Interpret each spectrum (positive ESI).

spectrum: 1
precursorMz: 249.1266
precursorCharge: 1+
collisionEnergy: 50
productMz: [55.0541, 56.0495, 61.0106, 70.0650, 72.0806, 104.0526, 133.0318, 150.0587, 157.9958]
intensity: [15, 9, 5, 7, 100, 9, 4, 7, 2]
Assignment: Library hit: CSCCC(NC(=O)C(N)C(C)C)C(=O)O; C10H20N2O3S; [M+H]+. tR 5.3 min.

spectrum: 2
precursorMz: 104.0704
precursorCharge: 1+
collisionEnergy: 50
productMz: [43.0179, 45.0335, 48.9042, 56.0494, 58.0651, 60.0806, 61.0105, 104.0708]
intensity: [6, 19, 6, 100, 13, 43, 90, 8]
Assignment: Peaks explained: 60.0806 C3H10N+, 58.0651 C3H8N+, 56.0494 C3H6N+, 45.0335 C2H5O+. C4H10NO2+; most likely C4H9NO2 as [M+H]+. No structure assigned. Estimated probability 0.99. tR 5.2 min.

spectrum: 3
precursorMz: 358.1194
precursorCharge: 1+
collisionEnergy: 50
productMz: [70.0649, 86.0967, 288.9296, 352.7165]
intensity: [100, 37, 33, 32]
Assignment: C13H25KN3O4S+; most likely C13H25N3O4S as [M+K]+. No structure assigned. Likely class: Carboxylic acids and derivatives. Another ion of the same compound would help confirm this. Estimated probability 0.93. tR 5.2 min.

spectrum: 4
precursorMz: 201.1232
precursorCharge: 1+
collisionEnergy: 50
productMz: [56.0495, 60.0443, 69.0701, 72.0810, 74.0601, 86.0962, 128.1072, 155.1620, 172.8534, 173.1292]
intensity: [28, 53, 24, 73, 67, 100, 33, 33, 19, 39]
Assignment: The ion is C9H17N2O3+. Estimated probability 1.00. tR 5.2 min.

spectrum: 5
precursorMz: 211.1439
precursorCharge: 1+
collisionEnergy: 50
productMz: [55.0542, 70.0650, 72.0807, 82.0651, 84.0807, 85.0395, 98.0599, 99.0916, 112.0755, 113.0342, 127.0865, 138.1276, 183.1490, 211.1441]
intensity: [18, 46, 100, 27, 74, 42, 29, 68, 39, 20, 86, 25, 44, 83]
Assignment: Assigned ions: 127.0865 C6H11N2O+, 84.0807 C5H10N+, 72.0807 C4H10N+. The ion is C11H19N2O2+. Likely class: Carboxylic acids and derivatives. Estimated probability 1.00. tR 5.3 min.

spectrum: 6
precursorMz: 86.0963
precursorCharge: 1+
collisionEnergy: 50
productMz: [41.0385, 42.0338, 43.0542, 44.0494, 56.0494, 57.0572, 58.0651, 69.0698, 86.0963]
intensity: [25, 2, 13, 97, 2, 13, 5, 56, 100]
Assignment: Peaks explained: 69.0698 C5H9+, 58.0651 C3H8N+, 44.0494 C2H6N+, 43.0542 C3H7+, 41.0385 C3H5+. The ion is C5H12N+. May be an in-source fragment. Estimated probability 1.00. tR 5.3 min.

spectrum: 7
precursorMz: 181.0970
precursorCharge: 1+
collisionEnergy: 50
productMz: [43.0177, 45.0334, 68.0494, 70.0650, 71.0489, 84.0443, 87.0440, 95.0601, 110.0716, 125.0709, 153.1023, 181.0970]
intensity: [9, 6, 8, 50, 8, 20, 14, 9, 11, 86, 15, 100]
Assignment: Peaks explained: 125.0709 C6H9N2O+, 84.0443 C4H6NO+, 70.0650 C4H8N+. The ion is C9H13N2O2+. Estimated probability 1.00. tR 5.2 min.

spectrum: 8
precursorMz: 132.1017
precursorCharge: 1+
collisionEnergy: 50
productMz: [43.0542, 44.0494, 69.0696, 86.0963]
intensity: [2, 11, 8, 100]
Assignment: Level 3: C6H13NO2 | [M+H]+ | Leucine or isomer | CC(C)CC(N)C(=O)O The isomer Norleucine (CCCCC(N)C(=O)O) fits about as well. tR 5.3 min.

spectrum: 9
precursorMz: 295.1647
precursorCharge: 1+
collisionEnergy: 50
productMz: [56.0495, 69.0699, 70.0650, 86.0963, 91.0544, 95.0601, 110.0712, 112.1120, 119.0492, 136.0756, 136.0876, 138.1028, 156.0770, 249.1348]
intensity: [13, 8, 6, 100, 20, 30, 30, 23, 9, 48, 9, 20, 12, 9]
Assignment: [M+H]+ of C15H22N2O4: H-Leu-Tyr-OH, CC(C)CC(N)C(=O)NC(Cc1ccc(O)cc1)C(=O)O, or an isomer much like it. Estimated probability 0.90. tR 5.2 min.
Structure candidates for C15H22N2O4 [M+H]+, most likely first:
  H-Leu-Tyr-OH, CC(C)CC(N)C(=O)NC(Cc1ccc(O)cc1)C(=O)O, p=0.29
  Ile-Tyr, CCC(C)C(N)C(=O)NC(Cc1ccc(O)cc1)C(=O)O, p=0.14
  other, p=0.57

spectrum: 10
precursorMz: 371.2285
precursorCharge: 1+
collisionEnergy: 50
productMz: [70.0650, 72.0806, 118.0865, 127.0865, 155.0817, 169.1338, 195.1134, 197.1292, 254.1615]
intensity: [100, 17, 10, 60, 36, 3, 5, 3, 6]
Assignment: Peaks explained: 195.1134 C10H15N2O2+, 155.0817 C7H11N2O2+, 127.0865 C6H11N2O+, 118.0865 C5H12NO2+, 72.0806 C4H10N+, 70.0650 C4H8N+. C17H31N4O5+; most likely C17H30N4O5 as [M+H]+. No structure assigned. Estimated probability 1.00. tR 5.3 min.
Structure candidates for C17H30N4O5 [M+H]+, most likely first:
  CC(C)C(NC(=O)C(NC(=O)C1CCCN1C(=O)CN)C(C)C)C(=O)O (in silico), p=0.22
  other, p=0.78

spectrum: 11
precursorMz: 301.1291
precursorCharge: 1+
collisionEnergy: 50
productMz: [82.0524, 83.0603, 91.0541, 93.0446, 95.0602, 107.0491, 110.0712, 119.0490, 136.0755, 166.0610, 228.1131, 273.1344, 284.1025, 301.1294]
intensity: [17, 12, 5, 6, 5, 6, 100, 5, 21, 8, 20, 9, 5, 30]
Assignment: C15H17N4O3+; most likely C15H16N4O3 as [M+H]+. No structure assigned. Likely class: Carboxylic acids and derivatives. Estimated probability 0.93. tR 5.3 min.
Structure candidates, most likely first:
  O=C1NC(Cc2cnc[nH]2)C(=O)NC1Cc1ccc(O)cc1 as [M+H]+ (in silico), p=0.19
  YH dipeptide, NC(Cc1ccc(O)cc1)C(=O)NC(Cc1cnc[nH]1)C(=O)O as [M+H-H2O]+, p=0.05
  other, p=0.76

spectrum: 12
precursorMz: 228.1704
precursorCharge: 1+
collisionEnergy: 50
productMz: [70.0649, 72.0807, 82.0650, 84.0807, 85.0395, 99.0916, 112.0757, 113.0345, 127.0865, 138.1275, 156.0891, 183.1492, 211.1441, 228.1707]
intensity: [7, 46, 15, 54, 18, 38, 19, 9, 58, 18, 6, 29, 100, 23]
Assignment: The ion is C11H22N3O2+. Estimated probability 0.97. tR 5.2 min.
Structure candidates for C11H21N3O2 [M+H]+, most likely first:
  3-(4-aminobutyl)-6-propan-2-ylpiperazine-2,5-dione, CC(C)C1NC(=O)C(CCCCN)NC1=O (in silico), p=0.10
  other, p=0.90

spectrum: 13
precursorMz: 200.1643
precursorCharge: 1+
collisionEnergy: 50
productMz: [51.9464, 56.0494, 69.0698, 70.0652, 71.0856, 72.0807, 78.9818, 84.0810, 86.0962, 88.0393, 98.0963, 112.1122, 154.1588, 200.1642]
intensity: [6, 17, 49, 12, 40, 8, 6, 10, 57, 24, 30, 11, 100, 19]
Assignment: Level 3: related to the [M+H]+ ion of 2-methyl-2-(piperidin-1-yl)propanoic acid, CC(C)(C(=O)O)N1CCCCC1, with +C2H4 (+28.0313 Da). That gives C11H21NO2 ([M+H]+). The scaffold is a hypothesis. tR 5.3 min.

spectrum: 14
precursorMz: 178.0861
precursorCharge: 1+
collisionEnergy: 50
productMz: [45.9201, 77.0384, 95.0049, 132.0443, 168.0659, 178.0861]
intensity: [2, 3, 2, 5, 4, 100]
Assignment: Assigned ions: 132.0443 C8H6NO+, 77.0384 C6H5+. C10H12NO2+; most likely C10H11NO2 as [M+H]+. No structure assigned. Estimated probability 0.92. tR 5.2 min.
Structure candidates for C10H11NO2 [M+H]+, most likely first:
  3-ethoxy-2,3-dihydroisoindol-1-one, CCOC1NC(=O)c2ccccc21, p=0.08
  O=C(CCO)c1ccc2n1C=CC2 (in silico), p=0.04
  other, p=0.88

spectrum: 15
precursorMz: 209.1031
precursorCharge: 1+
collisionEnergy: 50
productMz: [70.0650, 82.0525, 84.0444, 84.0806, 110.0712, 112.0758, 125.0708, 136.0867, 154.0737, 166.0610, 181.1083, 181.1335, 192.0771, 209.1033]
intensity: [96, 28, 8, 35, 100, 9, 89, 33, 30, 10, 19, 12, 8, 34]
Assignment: Main product ions: 110.0712 C5H8N3+, 70.0650 C4H8N+. The ion is C9H13N4O2+. Estimated probability 0.99. tR 5.3 min.

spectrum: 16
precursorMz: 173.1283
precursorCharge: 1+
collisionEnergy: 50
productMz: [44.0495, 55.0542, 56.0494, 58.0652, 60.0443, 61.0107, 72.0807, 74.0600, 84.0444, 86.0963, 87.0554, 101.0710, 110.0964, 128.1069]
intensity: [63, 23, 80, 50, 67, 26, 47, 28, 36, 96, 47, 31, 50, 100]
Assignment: The ion is C8H17N2O2+. Estimated probability 0.99. tR 5.3 min.

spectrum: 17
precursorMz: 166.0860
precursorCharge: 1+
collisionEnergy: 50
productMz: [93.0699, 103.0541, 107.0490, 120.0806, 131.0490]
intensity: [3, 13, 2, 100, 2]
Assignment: Fragments: 120.0806 C8H10N+, 103.0541 C8H7+. [M+H]+ of Phenylalanine (C9H11NO2); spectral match. NC(Cc1ccccc1)C(=O)O. tR 5.2 min.

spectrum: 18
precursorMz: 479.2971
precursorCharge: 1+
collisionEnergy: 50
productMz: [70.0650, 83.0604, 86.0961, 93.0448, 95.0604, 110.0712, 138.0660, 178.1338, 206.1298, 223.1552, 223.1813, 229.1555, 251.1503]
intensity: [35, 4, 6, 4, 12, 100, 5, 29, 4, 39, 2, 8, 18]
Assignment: Assigned ions: 251.1503 C12H19N4O2+, 223.1552 C11H19N4O+, 178.1338 C10H16N3+, 110.0712 C5H8N3+, 95.0604 C5H7N2+, 70.0650 C4H8N+. The ion is C23H39N6O5+. Estimated probability 1.00. tR 5.3 min.

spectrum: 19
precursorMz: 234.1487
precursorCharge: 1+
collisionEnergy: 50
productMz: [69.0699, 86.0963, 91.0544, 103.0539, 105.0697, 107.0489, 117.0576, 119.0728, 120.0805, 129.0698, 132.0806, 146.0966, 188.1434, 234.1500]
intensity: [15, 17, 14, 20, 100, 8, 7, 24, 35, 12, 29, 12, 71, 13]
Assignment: The ion is C14H20NO2+. Estimated probability 1.00. tR 5.2 min.

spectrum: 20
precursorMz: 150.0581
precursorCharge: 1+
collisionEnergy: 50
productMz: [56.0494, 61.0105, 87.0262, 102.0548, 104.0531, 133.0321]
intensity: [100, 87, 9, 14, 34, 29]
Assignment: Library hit: Methionine; C5H11NO2S; [M+H]+; CSCCC(N)C(=O)O. tR 5.3 min.

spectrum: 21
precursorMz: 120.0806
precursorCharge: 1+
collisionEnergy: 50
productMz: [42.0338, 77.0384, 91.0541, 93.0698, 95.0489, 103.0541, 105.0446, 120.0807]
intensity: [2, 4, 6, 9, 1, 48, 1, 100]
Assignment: The ion is C8H10N+. Estimated probability 1.00. tR 5.2 min.

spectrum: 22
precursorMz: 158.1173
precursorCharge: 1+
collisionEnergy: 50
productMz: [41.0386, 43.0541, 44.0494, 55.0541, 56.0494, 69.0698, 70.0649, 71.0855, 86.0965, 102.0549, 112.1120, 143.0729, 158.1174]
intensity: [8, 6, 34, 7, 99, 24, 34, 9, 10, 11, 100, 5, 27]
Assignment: C8H16NO2+; most likely C8H15NO2 as [M+H]+. No structure assigned. Estimated probability 0.85. tR 5.3 min.
Structure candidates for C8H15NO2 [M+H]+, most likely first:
  2-(ethenylamino)-4-methylpentanoic acid, C=CNC(CC(C)C)C(=O)O, p=0.15
  2-methyl-4-(2-methylpropyl)-1,3-oxazolidin-5-one, CC(C)CC1NC(C)OC1=O, p=0.09
  2-(pentylideneamino)propanoic acid, CCCCC=NC(C)C(=O)O, p=0.06
  C=CNC(C(=O)O)C(C)CC (in silico), p=0.05
  other, p=0.65

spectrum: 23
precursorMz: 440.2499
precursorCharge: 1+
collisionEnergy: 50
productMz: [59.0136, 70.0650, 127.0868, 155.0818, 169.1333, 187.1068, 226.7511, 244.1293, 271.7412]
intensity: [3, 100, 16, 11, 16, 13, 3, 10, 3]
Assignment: C20H34N5O6+; most likely C20H33N5O6 as [M+H]+. No structure assigned. Estimated probability 0.97. tR 5.2 min.
Structure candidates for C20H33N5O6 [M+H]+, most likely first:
  CC(NC(=O)C1CCCN1C(=O)CNC(=O)C(NC(=O)C1CCCN1)C(C)C)C(=O)O (in silico), p=0.14
  other, p=0.86

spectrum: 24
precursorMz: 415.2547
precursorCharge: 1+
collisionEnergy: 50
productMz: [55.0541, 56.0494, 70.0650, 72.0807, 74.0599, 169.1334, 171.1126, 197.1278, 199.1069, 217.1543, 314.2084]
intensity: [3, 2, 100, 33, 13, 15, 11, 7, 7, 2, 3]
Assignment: Fragments: 197.1278 C10H17N2O2+, 171.1126 C8H15N2O2+, 169.1334 C9H17N2O+, 74.0599 C3H8NO+, 72.0807 C4H10N+, 70.0650 C4H8N+. C19H35N4O6+; most likely C19H34N4O6 as [M+H]+. No structure assigned. Estimated probability 1.00. tR 5.2 min.
Structure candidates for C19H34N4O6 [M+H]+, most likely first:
  CC(C)C(NC(=O)C(NC(=O)C1CCCN1C(=O)C(N)C(C)O)C(C)C)C(=O)O (in silico), p=0.21
  other, p=0.79

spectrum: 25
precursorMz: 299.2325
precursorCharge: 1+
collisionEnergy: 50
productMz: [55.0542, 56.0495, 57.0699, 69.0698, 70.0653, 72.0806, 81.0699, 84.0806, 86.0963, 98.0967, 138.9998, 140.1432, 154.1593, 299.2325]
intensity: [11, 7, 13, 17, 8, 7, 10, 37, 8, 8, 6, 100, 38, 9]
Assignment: Assigned ions: 154.1593 C10H20N+, 140.1432 C9H18N+. C16H31N2O3+; most likely C16H30N2O3 as [M+H]+. No structure assigned. Estimated probability 0.94. tR 5.2 min.
Structure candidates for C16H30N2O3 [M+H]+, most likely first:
  CC(C)CC(NC(=O)C(C(C)C)N1CCCCC1)C(=O)O, p=0.07
  CCC(C)C(NC(=O)C(C(C)C)N1CCCCC1)C(=O)O (in silico), p=0.07
  other, p=0.86

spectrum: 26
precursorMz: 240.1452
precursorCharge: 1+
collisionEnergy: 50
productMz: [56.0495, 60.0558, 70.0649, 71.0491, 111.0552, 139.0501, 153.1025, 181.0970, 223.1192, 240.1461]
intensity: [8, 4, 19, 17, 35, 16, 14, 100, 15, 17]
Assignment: C10H18N5O2+; most likely C10H17N5O2 as [M+H]+. No structure assigned. Estimated probability 0.85. tR 5.3 min.

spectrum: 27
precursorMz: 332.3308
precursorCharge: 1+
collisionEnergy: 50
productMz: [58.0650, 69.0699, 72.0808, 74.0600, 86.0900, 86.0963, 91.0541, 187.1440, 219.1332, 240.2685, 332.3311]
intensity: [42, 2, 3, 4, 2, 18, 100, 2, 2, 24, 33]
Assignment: The ion is C23H42N+. Estimated probability 1.00. tR 5.3 min.

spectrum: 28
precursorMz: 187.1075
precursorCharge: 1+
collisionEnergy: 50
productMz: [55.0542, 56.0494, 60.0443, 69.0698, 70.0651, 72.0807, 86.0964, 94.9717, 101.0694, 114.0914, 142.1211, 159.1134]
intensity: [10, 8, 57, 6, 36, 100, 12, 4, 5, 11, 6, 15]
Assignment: The ion is C8H15N2O3+. Likely class: Carboxylic acids and derivatives. May be an in-source fragment. Estimated probability 1.00. tR 5.2 min.

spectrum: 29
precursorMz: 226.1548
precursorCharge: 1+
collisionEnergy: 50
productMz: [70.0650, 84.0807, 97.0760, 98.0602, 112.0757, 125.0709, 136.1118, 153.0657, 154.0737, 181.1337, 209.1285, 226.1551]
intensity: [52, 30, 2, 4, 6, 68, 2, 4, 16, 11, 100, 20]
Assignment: Assigned ions: 209.1285 C11H17N2O2+, 125.0709 C6H9N2O+. C11H20N3O2+; most likely C11H19N3O2 as [M+H]+. No structure assigned. Estimated probability 0.83. tR 5.2 min.
Structure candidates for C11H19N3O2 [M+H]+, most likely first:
  NCCCCC1NC(=O)C2CCCN2C1=O, p=0.30
  other, p=0.70

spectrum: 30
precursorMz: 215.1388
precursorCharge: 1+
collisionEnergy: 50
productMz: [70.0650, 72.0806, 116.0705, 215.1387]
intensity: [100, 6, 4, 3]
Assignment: The ion is C10H19N2O3+. Likely class: Carboxylic acids and derivatives. May be an in-source fragment. Estimated probability 1.00. tR 5.2 min.

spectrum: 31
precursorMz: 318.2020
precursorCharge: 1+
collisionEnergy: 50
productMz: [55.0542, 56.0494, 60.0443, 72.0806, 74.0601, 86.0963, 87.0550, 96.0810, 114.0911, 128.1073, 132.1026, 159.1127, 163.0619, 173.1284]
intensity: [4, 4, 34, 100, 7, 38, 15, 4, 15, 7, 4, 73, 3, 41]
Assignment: C14H28N3O5+; most likely C14H27N3O5 as [M+H]+. No structure assigned. Estimated probability 1.00. tR 5.2 min.
Structure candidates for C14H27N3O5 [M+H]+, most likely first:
  Ser-Val-Leu, CC(C)CC(NC(=O)C(NC(=O)C(N)CO)C(C)C)C(=O)O, p=0.12
  Ser-Leu-Val, CC(C)CC(NC(=O)C(N)CO)C(=O)NC(C(=O)O)C(C)C, p=0.06
  Ser-Val-Ile, CCC(C)C(NC(=O)C(NC(=O)C(N)CO)C(C)C)C(=O)O, p=0.04
  other, p=0.78

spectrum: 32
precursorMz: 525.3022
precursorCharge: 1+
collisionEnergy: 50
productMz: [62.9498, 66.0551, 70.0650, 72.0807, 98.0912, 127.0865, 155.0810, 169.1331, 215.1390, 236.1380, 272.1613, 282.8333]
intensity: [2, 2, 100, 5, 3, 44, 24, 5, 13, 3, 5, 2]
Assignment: The ion is C24H41N6O7+. Likely class: Polypeptides. Estimated probability 0.99. tR 5.2 min.

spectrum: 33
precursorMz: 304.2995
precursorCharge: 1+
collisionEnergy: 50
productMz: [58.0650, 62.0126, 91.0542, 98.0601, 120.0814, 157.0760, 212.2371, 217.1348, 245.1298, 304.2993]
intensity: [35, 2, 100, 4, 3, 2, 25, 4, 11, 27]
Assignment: [M]+ of C21H38N: Benzododecinium, CCCCCCCCCCCC[N+](C)(C)Cc1ccccc1, or an isomer much like it. Likely class: Benzene and substituted derivatives. Estimated probability 0.98. tR 5.2 min.
Structure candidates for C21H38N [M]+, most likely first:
  Benzododecinium, CCCCCCCCCCCC[N+](C)(C)Cc1ccccc1, p=0.98
  other, p=0.02

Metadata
Species: Escherichia coli
Mass spectrometer: Thermo Orbitrap Exploris 240
This injection: dose: 4x MIC; material: culture supernatant; time: 0 h; strain: clinical isolate
Dataset: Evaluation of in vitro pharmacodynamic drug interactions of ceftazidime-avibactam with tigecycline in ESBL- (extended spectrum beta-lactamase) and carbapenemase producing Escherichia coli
